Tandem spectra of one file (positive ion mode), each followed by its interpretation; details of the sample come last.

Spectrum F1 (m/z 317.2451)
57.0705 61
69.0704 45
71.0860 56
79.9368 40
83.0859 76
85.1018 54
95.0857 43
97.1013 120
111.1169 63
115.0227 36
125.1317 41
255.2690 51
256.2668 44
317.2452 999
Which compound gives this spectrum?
The ion is C19H34NaO2+. Another ion of the same compound would help confirm this. (p = 0.94). RT 1493 s.
Annotated peaks: 57.0705 C4H9+ | 69.0704 C5H9+ | 71.0860 C5H11+ | 83.0859 C6H11+ | 85.1018 C6H13+ | 95.0857 C7H11+ | 97.1013 C7H13+ | 111.1169 C8H15+ | 317.2452 precursor

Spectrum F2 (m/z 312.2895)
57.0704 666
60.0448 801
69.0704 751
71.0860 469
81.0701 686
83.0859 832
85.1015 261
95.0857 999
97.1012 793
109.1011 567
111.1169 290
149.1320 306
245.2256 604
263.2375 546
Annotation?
The ion is C19H38NO2+. (p = 0.94). RT 1493 s.
Annotated peaks: 57.0704 C4H9+ | 69.0704 C5H9+ | 71.0860 C5H11+ | 81.0701 C6H9+ | 83.0859 C6H11+ | 85.1015 C6H13+ | 95.0857 C7H11+ | 97.1012 C7H13+ | 109.1011 C8H13+ | 111.1169 C8H15+ | 149.1320 C11H17+ | 263.2375 C18H31O+ loss of CH7NO

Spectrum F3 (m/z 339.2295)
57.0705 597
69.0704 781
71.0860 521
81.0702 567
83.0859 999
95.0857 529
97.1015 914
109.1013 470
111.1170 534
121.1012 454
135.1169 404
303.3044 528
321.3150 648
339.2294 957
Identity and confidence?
The ion is C21H32NaO2+. Another ion of the same compound would help confirm this. (p = 0.94). RT 1436 s.
Annotated peaks: 57.0705 C4H9+ | 69.0704 C5H9+ | 71.0860 C5H11+ | 81.0702 C6H9+ | 83.0859 C6H11+ | 95.0857 C7H11+ | 97.1015 C7H13+ | 109.1013 C8H13+ | 111.1170 C8H15+ | 121.1012 C9H13+ | 135.1169 C10H15+ | 339.2294 precursor

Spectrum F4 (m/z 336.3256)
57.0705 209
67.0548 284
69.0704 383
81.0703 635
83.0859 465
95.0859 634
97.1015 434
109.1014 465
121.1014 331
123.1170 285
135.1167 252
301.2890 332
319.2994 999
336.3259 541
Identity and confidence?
The ion is C22H42NO+. (p = 0.99). RT 1486 s.
Annotated peaks: 57.0705 C4H9+ | 67.0548 C5H7+ | 69.0704 C5H9+ | 81.0703 C6H9+ | 83.0859 C6H11+ | 95.0859 C7H11+ | 97.1015 C7H13+ | 109.1014 C8H13+ | 121.1014 C9H13+ | 123.1170 C9H15+ | 135.1167 C10H15+ | 301.2890 C22H37+ loss of H2O + NH3 | 319.2994 C22H39O+ loss of NH3 | 336.3259 precursor

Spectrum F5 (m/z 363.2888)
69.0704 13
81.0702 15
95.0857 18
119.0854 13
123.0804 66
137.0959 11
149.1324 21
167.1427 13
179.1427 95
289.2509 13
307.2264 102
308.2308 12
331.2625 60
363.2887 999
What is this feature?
The ion is C23H39O3+. (p = 0.98). RT 1460 s.
Annotated peaks: 69.0704 C5H9+ | 81.0702 C6H9+ | 95.0857 C7H11+ | 119.0854 C9H11+ | 123.0804 C8H11O+ | 137.0959 C9H13O+ | 149.1324 C11H17+ | 167.1427 C11H19O+ | 179.1427 C12H19O+ | 307.2264 C19H31O3+ loss of C4H8 | 363.2887 precursor

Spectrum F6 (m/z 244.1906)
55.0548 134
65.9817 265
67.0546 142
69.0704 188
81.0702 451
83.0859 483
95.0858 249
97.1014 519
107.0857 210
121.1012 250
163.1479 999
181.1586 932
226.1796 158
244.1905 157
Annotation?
Ion C13H26NO3+, likely [M+H]+ of C13H25NO3; structure open. (p = 0.90). RT 1444 s.
Chance of each structure for C13H25NO3 [M+H]+: 13% 13-amino-13-oxotridecanoic acid, NC(=O)CCCCCCCCCCCC(=O)O (in silico) | 87% none of these
Annotated peaks: 55.0548 C4H7+ | 67.0546 C5H7+ | 69.0704 C5H9+ | 81.0702 C6H9+ | 83.0859 C6H11+ | 95.0858 C7H11+ | 97.1014 C7H13+ | 107.0857 C8H11+ | 121.1012 C9H13+ | 163.1479 C12H19+ loss of CH7NO3 | 181.1586 C12H21O+ loss of CH5NO2 | 226.1796 C13H24NO2+ loss of H2O | 244.1905 precursor

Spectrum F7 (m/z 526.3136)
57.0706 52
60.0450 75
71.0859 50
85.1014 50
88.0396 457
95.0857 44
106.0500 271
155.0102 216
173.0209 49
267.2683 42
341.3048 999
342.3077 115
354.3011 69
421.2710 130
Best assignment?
Level 3: C24H48NO9P | [M+H]+ | LPS 18:0 or isomer. The spectrum gives chain length, not branching or attachment site. RT 1468 s.
Annotated peaks: 95.0857 C7H11+ | 106.0500 C3H8NO3+ | 155.0102 C3H8O5P+ | 173.0209 C3H10O6P+ | 267.2683 C18H35O+ | 341.3048 C21H41O3+ | 354.3011 C21H40NO3+ | 421.2710 C21H42O6P+

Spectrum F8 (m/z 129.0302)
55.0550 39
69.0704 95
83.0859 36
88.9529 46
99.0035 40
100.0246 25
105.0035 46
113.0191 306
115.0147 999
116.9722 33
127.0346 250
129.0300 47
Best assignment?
Unassigned. RT 1506 s.

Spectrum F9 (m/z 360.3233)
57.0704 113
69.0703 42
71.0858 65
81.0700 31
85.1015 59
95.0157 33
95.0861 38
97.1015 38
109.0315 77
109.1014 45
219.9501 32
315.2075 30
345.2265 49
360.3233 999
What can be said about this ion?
Lipid FA 22:1 amide (C22H43NO, [M+Na]+); chains and positions are not fixed. Another ion of the same compound would help confirm this. (p = 0.91). RT 1543 s.
Annotated peaks: 57.0704 C4H9+ | 69.0703 C5H9+ | 71.0858 C5H11+ | 81.0700 C6H9+ | 85.1015 C6H13+ | 95.0861 C7H11+ | 97.1015 C7H13+ | 109.1014 C8H13+ | 360.3233 precursor

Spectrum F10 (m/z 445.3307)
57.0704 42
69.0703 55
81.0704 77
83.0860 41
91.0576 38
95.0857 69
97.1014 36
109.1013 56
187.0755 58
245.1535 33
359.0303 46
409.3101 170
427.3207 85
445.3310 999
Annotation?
Ion C28H45O4+, likely [M+H]+ of C28H44O4; structure open. Likely class: Steroids and steroid derivatives. (p = 0.89). RT 1453 s.
Annotated peaks: 57.0704 C4H9+ | 69.0703 C5H9+ | 81.0704 C6H9+ | 83.0860 C6H11+ | 95.0857 C7H11+ | 97.1014 C7H13+ | 109.1013 C8H13+ | 187.0755 C12H11O2+ | 245.1535 C16H21O2+ | 409.3101 C28H41O2+ loss of 2 H2O | 427.3207 C28H43O3+ loss of H2O | 445.3310 precursor

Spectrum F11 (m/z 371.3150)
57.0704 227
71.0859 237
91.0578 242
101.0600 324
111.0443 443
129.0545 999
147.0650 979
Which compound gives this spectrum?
Di(2-ethylhexyl) adipate, C22H42O4, [M+H]+, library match (level 2). SMILES CCCCC(CC)COC(=O)CCCCC(=O)OCC(CC)CCCC A positional isomer or stereoisomer could give the same spectrum. RT 1475 s.
Annotated peaks: 57.0704 C4H9+ (piece *CCCC) | 71.0859 C5H11+ | 101.0600 C5H9O2+ | 111.0443 C6H7O2+ | 129.0545 C6H9O3+ | 147.0650 C6H11O4+

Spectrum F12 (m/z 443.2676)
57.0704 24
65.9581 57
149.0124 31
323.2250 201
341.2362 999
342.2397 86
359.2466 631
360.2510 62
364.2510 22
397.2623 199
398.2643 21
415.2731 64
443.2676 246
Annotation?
No confident match or formula. RT 1469 s.

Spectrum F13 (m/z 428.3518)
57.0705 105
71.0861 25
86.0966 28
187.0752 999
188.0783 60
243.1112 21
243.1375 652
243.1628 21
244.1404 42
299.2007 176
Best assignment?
Ion formula probably C28H46NO2+. (p = 0.80). RT 1559 s.
Annotated peaks: 57.0705 C4H9+ | 187.0752 C12H11O2+ | 243.1375 C16H19O2+ | 299.2007 C20H27O2+

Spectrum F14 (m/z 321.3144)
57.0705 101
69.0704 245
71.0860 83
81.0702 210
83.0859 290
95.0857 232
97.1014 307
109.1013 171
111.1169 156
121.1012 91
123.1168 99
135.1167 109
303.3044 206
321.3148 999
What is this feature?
The ion is C22H41O+. Possibly formed in the source. (p = 1.00). RT 1552 s.
Annotated peaks: 57.0705 C4H9+ | 69.0704 C5H9+ | 71.0860 C5H11+ | 81.0702 C6H9+ | 83.0859 C6H11+ | 95.0857 C7H11+ | 97.1014 C7H13+ | 109.1013 C8H13+ | 111.1169 C8H15+ | 121.1012 C9H13+ | 123.1168 C9H15+ | 135.1167 C10H15+ | 303.3044 C22H39+ loss of H2O | 321.3148 precursor

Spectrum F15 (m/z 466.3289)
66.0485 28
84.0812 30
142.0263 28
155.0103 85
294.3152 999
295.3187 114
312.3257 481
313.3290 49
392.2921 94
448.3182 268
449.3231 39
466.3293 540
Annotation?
The ion is C23H49NO6P+. (p = 1.00). RT 1444 s.
Annotated peaks: 155.0103 C3H8O5P+ | 294.3152 C20H40N+ | 312.3257 C20H42NO+ | 392.2921 C20H43NO4P+ loss of C3H6O2 | 448.3182 C23H47NO5P+ loss of H2O | 466.3293 precursor

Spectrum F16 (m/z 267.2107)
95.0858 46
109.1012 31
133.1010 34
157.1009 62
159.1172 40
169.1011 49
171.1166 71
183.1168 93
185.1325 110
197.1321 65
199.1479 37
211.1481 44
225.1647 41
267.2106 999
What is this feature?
The ion is C20H27+. (p = 1.00). RT 1440 s.
Annotated peaks: 95.0858 C7H11+ | 109.1012 C8H13+ | 133.1010 C10H13+ | 157.1009 C12H13+ | 159.1172 C12H15+ | 169.1011 C13H13+ loss of C7H14 | 171.1166 C13H15+ loss of C7H12 | 183.1168 C14H15+ loss of C6H12 | 185.1325 C14H17+ loss of C6H10 | 197.1321 C15H17+ loss of C5H10 | 199.1479 C15H19+ loss of C5H8 | 211.1481 C16H19+ loss of C4H8 | 225.1647 C17H21+ loss of C3H6 | 267.2106 precursor

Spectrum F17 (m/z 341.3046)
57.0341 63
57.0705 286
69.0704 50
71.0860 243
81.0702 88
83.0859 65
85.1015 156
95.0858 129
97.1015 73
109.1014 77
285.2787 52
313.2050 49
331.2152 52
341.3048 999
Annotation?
The ion is C21H41O3+. (p = 1.00). RT 1470 s.
Annotated peaks: 57.0341 C3H5O+ | 57.0705 C4H9+ | 69.0704 C5H9+ | 71.0860 C5H11+ | 81.0702 C6H9+ | 83.0859 C6H11+ | 85.1015 C6H13+ | 95.0858 C7H11+ | 97.1015 C7H13+ | 109.1014 C8H13+ | 285.2787 C18H37O2+ loss of C3H4O | 341.3048 precursor

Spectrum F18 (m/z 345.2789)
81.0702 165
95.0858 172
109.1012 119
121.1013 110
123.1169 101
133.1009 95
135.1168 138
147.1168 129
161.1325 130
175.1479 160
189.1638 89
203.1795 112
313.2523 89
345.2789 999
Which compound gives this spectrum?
The ion is C23H37O2+. (p = 1.00). RT 1508 s.
Annotated peaks: 81.0702 C6H9+ | 95.0858 C7H11+ | 109.1012 C8H13+ | 121.1013 C9H13+ | 123.1169 C9H15+ | 133.1009 C10H13+ | 135.1168 C10H15+ | 147.1168 C11H15+ | 161.1325 C12H17+ | 175.1479 C13H19+ | 189.1638 C14H21+ | 203.1795 C15H23+ | 313.2523 C22H33O+ loss of CH4O | 345.2789 precursor

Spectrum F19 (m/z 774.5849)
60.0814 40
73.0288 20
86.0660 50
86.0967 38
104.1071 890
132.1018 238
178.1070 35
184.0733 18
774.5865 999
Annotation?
Lipid DGCC 36:5 (C46H79NO8, [M+H]+), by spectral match. Only the total of carbons and double bonds is known. RT 1555 s.
Annotated peaks: 104.1071 C5H14NO+ | 132.1018 C6H14NO2+ | 178.1070 C7H16NO4+ | 774.5865 precursor

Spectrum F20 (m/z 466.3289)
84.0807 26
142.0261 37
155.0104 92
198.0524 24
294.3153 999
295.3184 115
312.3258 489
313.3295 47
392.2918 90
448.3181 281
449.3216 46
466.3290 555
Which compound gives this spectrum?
Ion C23H49NO6P+, likely [M+H]+ of C23H48NO6P; structure open. (p = 0.97). RT 1464 s.
Chance of each structure for C23H48NO6P [M+H]+: 9% CCCCCCCCC=CCCCCCCCCNCCOP(=O)(O)OCC(O)CO (in silico) | 91% none of these
Annotated peaks: 155.0104 C3H8O5P+ | 294.3153 C20H40N+ | 312.3258 C20H42NO+ | 392.2918 C20H43NO4P+ loss of C3H6O2 | 448.3181 C23H47NO5P+ loss of H2O | 466.3290 precursor

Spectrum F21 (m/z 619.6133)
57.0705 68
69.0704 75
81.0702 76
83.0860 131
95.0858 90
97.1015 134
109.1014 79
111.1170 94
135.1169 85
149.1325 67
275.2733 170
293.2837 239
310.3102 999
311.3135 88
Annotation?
The ion is C40H79N2O2+. (p = 0.93). RT 1465 s.
Annotated peaks: 57.0705 C4H9+ | 69.0704 C5H9+ | 81.0702 C6H9+ | 83.0860 C6H11+ | 95.0858 C7H11+ | 97.1015 C7H13+ | 109.1014 C8H13+ | 111.1170 C8H15+ | 135.1169 C10H15+ | 149.1325 C11H17+ | 275.2733 C20H35+ | 293.2837 C20H37O+ | 310.3102 C20H40NO+

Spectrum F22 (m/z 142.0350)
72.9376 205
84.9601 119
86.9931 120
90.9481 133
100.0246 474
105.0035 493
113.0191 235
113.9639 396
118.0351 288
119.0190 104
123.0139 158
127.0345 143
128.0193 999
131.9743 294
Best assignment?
No annotation. RT 1462 s.

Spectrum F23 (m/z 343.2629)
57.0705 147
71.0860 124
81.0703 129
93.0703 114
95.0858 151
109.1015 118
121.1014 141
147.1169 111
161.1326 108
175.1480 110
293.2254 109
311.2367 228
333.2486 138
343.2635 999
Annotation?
Ion formula probably C23H35O2+. (p = 0.53). RT 1472 s.
Annotated peaks: 57.0705 C4H9+ | 71.0860 C5H11+ | 81.0703 C6H9+ | 93.0703 C7H9+ | 95.0858 C7H11+ | 109.1015 C8H13+ | 121.1014 C9H13+ | 147.1169 C11H15+ | 161.1326 C12H17+ | 175.1480 C13H19+ | 311.2367 C22H31O+ loss of CH4O | 343.2635 precursor

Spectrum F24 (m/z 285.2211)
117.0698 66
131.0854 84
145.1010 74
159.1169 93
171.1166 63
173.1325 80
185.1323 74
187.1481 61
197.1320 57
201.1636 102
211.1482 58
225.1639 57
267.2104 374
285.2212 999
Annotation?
The ion is C20H29O+. (p = 1.00). RT 1439 s.
Annotated peaks: 117.0698 C9H9+ | 131.0854 C10H11+ | 145.1010 C11H13+ | 159.1169 C12H15+ | 171.1166 C13H15+ | 173.1325 C13H17+ | 185.1323 C14H17+ | 187.1481 C14H19+ loss of C6H10O | 197.1320 C15H17+ loss of C5H12O | 201.1636 C15H21+ loss of C5H8O | 211.1482 C16H19+ loss of C4H10O | 225.1639 C17H21+ loss of C3H8O | 267.2104 C20H27+ loss of H2O | 285.2212 precursor

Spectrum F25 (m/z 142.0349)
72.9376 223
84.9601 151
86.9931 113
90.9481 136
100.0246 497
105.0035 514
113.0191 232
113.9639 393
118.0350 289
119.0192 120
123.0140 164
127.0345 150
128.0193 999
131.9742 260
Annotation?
No annotation. RT 1469 s.

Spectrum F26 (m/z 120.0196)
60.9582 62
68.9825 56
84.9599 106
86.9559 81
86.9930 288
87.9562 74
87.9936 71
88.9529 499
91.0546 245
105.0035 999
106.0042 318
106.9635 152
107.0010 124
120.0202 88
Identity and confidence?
Unassigned. RT 1527 s.

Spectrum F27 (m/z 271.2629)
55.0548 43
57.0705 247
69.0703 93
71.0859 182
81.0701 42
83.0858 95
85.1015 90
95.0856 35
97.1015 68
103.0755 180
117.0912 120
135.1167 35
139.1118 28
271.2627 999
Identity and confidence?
Ion C17H35O2+, likely [M+H]+ of C17H34O2; structure open. Likely class: Fatty Acyls. (p = 0.99). RT 1540 s.
Chance of each structure for C17H34O2 [M+H]+: 38% Methyl hexadecanoate, CCCCCCCCCCCCCCCC(=O)OC | 62% none of these
Annotated peaks: 55.0548 C4H7+ | 57.0705 C4H9+ | 69.0703 C5H9+ | 71.0859 C5H11+ | 81.0701 C6H9+ | 83.0858 C6H11+ | 85.1015 C6H13+ | 95.0856 C7H11+ | 97.1015 C7H13+ | 103.0755 C5H11O2+ | 117.0912 C6H13O2+ | 135.1167 C10H15+ | 139.1118 C9H15O+ | 271.2627 precursor

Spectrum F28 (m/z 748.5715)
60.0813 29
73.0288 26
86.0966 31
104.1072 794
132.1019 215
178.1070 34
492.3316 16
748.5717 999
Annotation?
Ion formula probably C44H78NO8+. RT 1525 s.
Annotated peaks: 104.1072 C5H14NO+ | 132.1019 C6H14NO2+ | 178.1070 C7H16NO4+ | 748.5717 precursor

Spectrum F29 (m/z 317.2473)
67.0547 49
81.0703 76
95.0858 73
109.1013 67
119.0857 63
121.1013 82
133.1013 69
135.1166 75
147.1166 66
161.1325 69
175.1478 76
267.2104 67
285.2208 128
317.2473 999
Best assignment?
The ion is C21H33O2+. (p = 1.00). RT 1436 s.
Annotated peaks: 67.0547 C5H7+ | 81.0703 C6H9+ | 95.0858 C7H11+ | 109.1013 C8H13+ | 119.0857 C9H11+ | 121.1013 C9H13+ | 133.1013 C10H13+ | 135.1166 C10H15+ | 147.1166 C11H15+ | 161.1325 C12H17+ | 175.1478 C13H19+ | 267.2104 C20H27+ loss of CH6O2 | 285.2208 C20H29O+ loss of CH4O | 317.2473 precursor

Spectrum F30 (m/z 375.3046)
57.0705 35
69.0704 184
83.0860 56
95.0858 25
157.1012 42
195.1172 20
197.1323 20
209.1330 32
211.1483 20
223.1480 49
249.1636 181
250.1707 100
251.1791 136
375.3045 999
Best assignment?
The ion is C28H39+. (p = 1.00). RT 1435 s.
Annotated peaks: 57.0705 C4H9+ | 69.0704 C5H9+ | 83.0860 C6H11+ | 95.0858 C7H11+ | 157.1012 C12H13+ | 195.1172 C15H15+ | 197.1323 C15H17+ | 209.1330 C16H17+ | 211.1483 C16H19+ | 223.1480 C17H19+ | 249.1636 C19H21+ | 251.1791 C19H23+ | 375.3045 precursor

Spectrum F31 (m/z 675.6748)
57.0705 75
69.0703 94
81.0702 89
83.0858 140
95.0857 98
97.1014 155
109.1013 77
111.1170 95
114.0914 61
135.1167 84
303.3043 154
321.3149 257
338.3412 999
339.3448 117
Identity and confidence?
The ion is C44H87N2O2+. Likely class: Fatty Acyls. (p = 0.99). RT 1554 s.
Annotated peaks: 57.0705 C4H9+ | 69.0703 C5H9+ | 81.0702 C6H9+ | 83.0858 C6H11+ | 95.0857 C7H11+ | 97.1014 C7H13+ | 109.1013 C8H13+ | 111.1170 C8H15+ | 114.0914 C6H12NO+ | 135.1167 C10H15+ | 303.3043 C22H39+ | 321.3149 C22H41O+ | 338.3412 C22H44NO+

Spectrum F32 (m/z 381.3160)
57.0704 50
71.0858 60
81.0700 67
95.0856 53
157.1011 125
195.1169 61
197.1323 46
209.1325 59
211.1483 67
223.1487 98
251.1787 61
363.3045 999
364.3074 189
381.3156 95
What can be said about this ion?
The ion is C27H41O+. (p = 0.99). RT 1437 s.
Annotated peaks: 57.0704 C4H9+ | 71.0858 C5H11+ | 81.0700 C6H9+ | 95.0856 C7H11+ | 157.1011 C12H13+ | 195.1169 C15H15+ | 197.1323 C15H17+ | 209.1325 C16H17+ | 211.1483 C16H19+ | 223.1487 C17H19+ | 363.3045 C27H39+ loss of H2O | 381.3156 precursor

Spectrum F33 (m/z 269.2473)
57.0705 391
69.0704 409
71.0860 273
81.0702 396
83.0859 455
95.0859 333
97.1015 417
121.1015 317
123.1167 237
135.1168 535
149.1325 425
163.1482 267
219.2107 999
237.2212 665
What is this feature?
The ion is C17H33O2+. Likely class: Fatty Acyls. (p = 1.00). RT 1464 s.
Chance of each structure for C17H34O3 [M+H-H2O]+: 7% methyl 7-hydroxyhexadecanoate, CCCCCCCCCC(O)CCCCCC(=O)OC | 7% methyl 10-hydroxyhexadecanoate, CCCCCCC(O)CCCCCCCCC(=O)OC | 6% methyl 8-hydroxyhexadecanoate, CCCCCCCCC(O)CCCCCCC(=O)OC | 5% methyl 6-hydroxyhexadecanoate, CCCCCCCCCCC(O)CCCCC(=O)OC | 3% methyl 9-hydroxyhexadecanoate, CCCCCCCC(O)CCCCCCCC(=O)OC | 72% none of these
Annotated peaks: 57.0705 C4H9+ | 69.0704 C5H9+ | 71.0860 C5H11+ | 81.0702 C6H9+ | 83.0859 C6H11+ | 95.0859 C7H11+ | 97.1015 C7H13+ | 121.1015 C9H13+ | 123.1167 C9H15+ | 135.1168 C10H15+ | 219.2107 C16H27+ loss of CH6O2 | 237.2212 C16H29O+ loss of CH4O

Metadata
Source: Pavona decussata
Acquired on: ThermoTM Q-ExactiveTM mass spectrometer
Preparation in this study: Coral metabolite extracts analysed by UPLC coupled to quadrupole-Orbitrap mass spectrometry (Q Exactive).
Sample: material: coral
Study: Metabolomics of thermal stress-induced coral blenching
